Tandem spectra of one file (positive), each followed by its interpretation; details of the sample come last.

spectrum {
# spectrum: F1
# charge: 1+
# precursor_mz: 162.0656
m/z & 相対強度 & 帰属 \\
162.066 & 1000 & C8H8N3O+ precursor \\
120.055 & 328 & C6H6N3+ \\
144.057 & 91 &  \\
121.055 & 24 &  \\
159.063 & 23 &  \\
148.066 & 18 &  \\
119.063 & 15 &  \\
116.000 & 14 &  \\
129.114 & 14 &  \\
131.060 & 13 &  \\
116.062 & 13 &  \\
136.049 & 13 &  \\
139.088 & 13 &  \\
122.100 & 12 &  \\
}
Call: Ion C8H8N3O+, likely [M+H]+ of C8H7N3O; structure open. Retention 45 s.

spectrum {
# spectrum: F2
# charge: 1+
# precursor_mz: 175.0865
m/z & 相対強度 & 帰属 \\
157.076 & 1000 & C10H9N2+ \\
130.065 & 923 & C9H8N+ \\
118.064 & 569 & C8H8N+ \\
158.060 & 381 & C10H8NO+ \\
175.087 & 224 & C10H11N2O+ precursor \\
131.064 & 91 &  \\
149.106 & 66 &  \\
140.047 & 62 &  \\
119.068 & 53 &  \\
156.068 & 50 &  \\
86.096 & 45 &  \\
129.087 & 43 &  \\
132.081 & 39 &  \\
148.100 & 39 &  \\
}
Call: Ion C10H11N2O+, likely [M+H]+ of C10H10N2O; structure open. Retention 47 s.
Structure candidates for C10H10N2O [M+H]+, most likely first: 0.33 2-amino-1-(1H-indol-3-yl)ethanone, NCC(=O)c1c[nH]c2ccccc12; 0.67 something else

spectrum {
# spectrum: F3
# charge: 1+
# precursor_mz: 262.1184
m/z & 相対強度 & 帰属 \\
245.091 & 1000 & C13H13N2O3+ \\
203.081 & 341 & C11H11N2O2+ \\
86.095 & 322 & C5H12N+ \\
91.054 & 211 & C7H7+ \\
175.086 & 209 & C10H11N2O+ \\
157.132 & 200 &  \\
188.070 & 147 & C11H10NO2+ \\
244.164 & 134 &  \\
130.063 & 129 & C9H8N+ \\
246.097 & 75 &  \\
204.089 & 68 &  \\
120.080 & 62 & C8H10N+ \\
147.111 & 61 &  \\
262.118 & 57 & C13H16N3O3+ precursor \\
}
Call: Ion C13H16N3O3+, likely [M+H]+ of C13H15N3O3; structure open. Retention 71 s.
Structure candidates for C13H15N3O3 [M+H]+, most likely first: 0.21 2-[(2S,5S)-5-benzyl-3,6-dioxopiperazin-2-yl]acetamide, NC(=O)CC1NC(=O)C(Cc2ccccc2)NC1=O (in silico); 0.79 something else

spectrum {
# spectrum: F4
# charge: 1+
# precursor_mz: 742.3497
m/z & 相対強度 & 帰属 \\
742.351 & 1000 & C34H48N9O10+ precursor \\
275.151 & 260 &  \\
136.074 & 90 &  \\
112.086 & 83 & C5H10N3+ \\
157.107 & 77 &  \\
292.175 & 75 &  \\
185.095 & 59 & C13H13O+ \\
233.129 & 52 & C13H17N2O2+ \\
303.148 & 50 &  \\
423.183 & 48 &  \\
239.103 & 43 &  \\
251.102 & 35 &  \\
188.110 & 31 &  \\
261.126 & 30 &  \\
}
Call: Ion C34H48N9O10+, likely [M+H]+ of C34H47N9O10; structure open. Retention 109 s.
Structure candidates for C34H47N9O10 [M+H]+, most likely first: 0.16 NC(N)=NCCCC(N)C(=O)NC(Cc1ccc(O)cc1)C(=O)N1CCCC1C(=O)NC(CO)C(=O)NC(Cc1ccc(O)cc1)C(=O)NCC(=O)O; 0.84 something else

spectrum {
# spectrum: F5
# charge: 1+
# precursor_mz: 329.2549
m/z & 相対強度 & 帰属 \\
329.255 & 1000 & C16H33N4O3+ precursor \\
312.229 & 110 & C16H30N3O3+ \\
116.070 & 90 & C5H10NO2+ \\
175.120 & 80 &  \\
158.091 & 78 & C6H12N3O2+ \\
130.098 & 38 &  \\
81.070 & 35 & C6H9+ \\
270.200 & 31 &  \\
244.128 & 26 &  \\
230.105 & 24 &  \\
112.084 & 23 &  \\
200.052 & 22 &  \\
311.240 & 21 & C16H31N4O2+ \\
114.102 & 20 & C5H12N3+ \\
}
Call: Ion C16H33N4O3+, likely [M+H]+ of C16H32N4O3; structure open. Retention 181 s.
Structure candidates for C16H32N4O3 [M+H]+, most likely first: 0.11 C10:0 N-Acyl Arginine, CCCCCCCCCC(=O)NC(CCCNC(=N)N)C(=O)O (in silico); 0.89 something else

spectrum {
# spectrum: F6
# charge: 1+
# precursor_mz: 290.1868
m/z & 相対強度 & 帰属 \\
290.185 & 1000 & C16H24N3O2+ precursor \\
248.141 & 572 & C13H18N3O2+ \\
247.132 & 169 &  \\
204.077 & 166 & C10H10N3O2+ \\
249.141 & 113 &  \\
110.071 & 112 & C5H8N3+ \\
148.088 & 96 &  \\
205.084 & 89 &  \\
223.153 & 61 &  \\
116.066 & 53 &  \\
95.063 & 51 &  \\
206.089 & 45 &  \\
242.153 & 45 &  \\
164.084 & 43 &  \\
}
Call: The ion is C16H24N3O2+. Retention 197 s.

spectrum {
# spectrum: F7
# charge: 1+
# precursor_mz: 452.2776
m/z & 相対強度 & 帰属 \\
311.260 & 1000 & C19H35O3+ \\
312.265 & 200 &  \\
311.187 & 111 &  \\
81.068 & 95 &  \\
83.087 & 84 & C6H11+ \\
313.368 & 82 &  \\
325.289 & 71 &  \\
197.125 & 67 &  \\
232.006 & 67 &  \\
110.050 & 65 &  \\
146.987 & 65 &  \\
285.064 & 65 &  \\
264.976 & 61 &  \\
291.080 & 57 &  \\
}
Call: lysophosphatidylethanolamine; LPE 16:1; C21H42NO7P; [M+H]+. Retention 254 s.

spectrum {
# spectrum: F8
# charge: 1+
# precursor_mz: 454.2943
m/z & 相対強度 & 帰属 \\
313.276 & 1000 &  \\
314.279 & 147 &  \\
282.281 & 107 & C18H36NO+ \\
454.291 & 65 & C21H45NO7P+ precursor \\
393.238 & 50 & C19H38O6P+ \\
98.984 & 47 & H4O4P+ \\
216.066 & 40 &  \\
393.205 & 36 &  \\
273.094 & 32 &  \\
283.282 & 28 &  \\
81.067 & 27 &  \\
198.055 & 25 &  \\
313.207 & 25 &  \\
155.008 & 23 &  \\
}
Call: Level 3: LPE 16:0 | C21H44NO7P | [M+H]+. The spectrum gives chain length, not branching or attachment site. Retention 287 s.

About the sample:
Source: Escherichia coli
MS platform: maXis 4G
Preparation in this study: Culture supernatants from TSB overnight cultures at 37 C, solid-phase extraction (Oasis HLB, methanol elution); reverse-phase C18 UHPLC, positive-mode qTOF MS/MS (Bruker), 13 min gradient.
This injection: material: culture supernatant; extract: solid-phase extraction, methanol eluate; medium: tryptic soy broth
Study: AMG Bloom Attack
